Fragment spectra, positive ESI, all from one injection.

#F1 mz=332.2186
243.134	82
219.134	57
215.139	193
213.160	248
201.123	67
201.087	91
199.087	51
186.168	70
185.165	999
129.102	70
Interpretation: Likely formula C15H29N3O5 ([M+H]+, ion C15H30N3O5+). (p = 1.00). Elutes at 0.7 min.
Peaks:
- m/z 243.134 C11H19N2O4+ (loss of C4H11NO)
- m/z 219.134 C9H19N2O4+ (loss of C6H11NO)
- m/z 215.139 C10H19N2O3+ (loss of C5H11NO2)
- m/z 213.160 C11H21N2O2+ (loss of C4H9NO3)
- m/z 201.123 C9H17N2O3+ (loss of C6H13NO2)
- m/z 201.087 C8H13N2O4+ (loss of C7H17NO)
- m/z 185.165 C10H21N2O+ (loss of C5H9NO4)
- m/z 129.102 C6H13N2O+

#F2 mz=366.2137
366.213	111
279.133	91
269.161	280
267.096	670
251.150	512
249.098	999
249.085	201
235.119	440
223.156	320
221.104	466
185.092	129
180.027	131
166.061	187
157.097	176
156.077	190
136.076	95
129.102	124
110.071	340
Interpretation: Likely formula C17H27N5O4 ([M+H]+, ion C17H28N5O4+). (p = 1.00). Elutes at 0.7 min.
Peaks:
- m/z 366.213 C17H28N5O4+ precursor
- m/z 269.161 C12H21N4O3+ (loss of C5H7NO)
- m/z 267.096 C10H13N5O4+•
- m/z 251.150 C12H19N4O2+ (loss of C5H9NO2)
- m/z 249.098 C11H13N4O3+ (loss of C6H15NO)
- m/z 249.085 C10H11N5O3+•
- m/z 235.119 C11H15N4O2+ (loss of C6H13NO2)
- m/z 223.156 C11H19N4O+ (loss of C6H9NO3)
- m/z 221.104 C10H13N4O2+ (loss of C7H15NO2)
- m/z 185.092 C8H13N2O3+ (loss of C9H15N3O)
- m/z 166.061 C7H8N3O2+
- m/z 157.097 C7H13N2O2+
- m/z 156.077 C6H10N3O2+
- m/z 136.076 C8H10NO+
- m/z 129.102 C6H13N2O+
- m/z 110.071 C5H8N3+

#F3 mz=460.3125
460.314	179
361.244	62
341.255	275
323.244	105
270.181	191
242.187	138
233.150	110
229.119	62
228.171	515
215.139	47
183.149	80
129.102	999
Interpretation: Likely formula C21H41N5O6 ([M+H]+, ion C21H42N5O6+). (p = 0.99). Elutes at 0.7 min.
Peaks:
- m/z 460.314 C21H42N5O6+ precursor
- m/z 361.244 C16H33N4O5+ (loss of C5H9NO)
- m/z 341.255 C17H33N4O3+ (loss of C4H9NO3)
- m/z 323.244 C17H31N4O2+ (loss of C4H11NO4)
- m/z 270.181 C13H24N3O3+ (loss of C8H18N2O3)
- m/z 242.187 C12H24N3O2+
- m/z 233.150 C10H21N2O4+
- m/z 229.119 C10H17N2O4+
- m/z 228.171 C11H22N3O2+
- m/z 215.139 C10H19N2O3+
- m/z 183.149 C10H19N2O+
- m/z 129.102 C6H13N2O+

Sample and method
Organism or sample type: Pseudomonas sp. GM78
MS platform: Q Exactive
Preparation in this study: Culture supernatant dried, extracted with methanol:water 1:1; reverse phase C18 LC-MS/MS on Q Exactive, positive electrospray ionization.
Run details: material: culture supernatant; extract: methanol-water (1:1); strain: Pseudomonas sp. GM78; method: C18 reverse phase, positive mode, Q Exactive; medium: R2A
Title: Populus trees 153 microbial isolates
Tags: Populus tree, Plant-microbiome
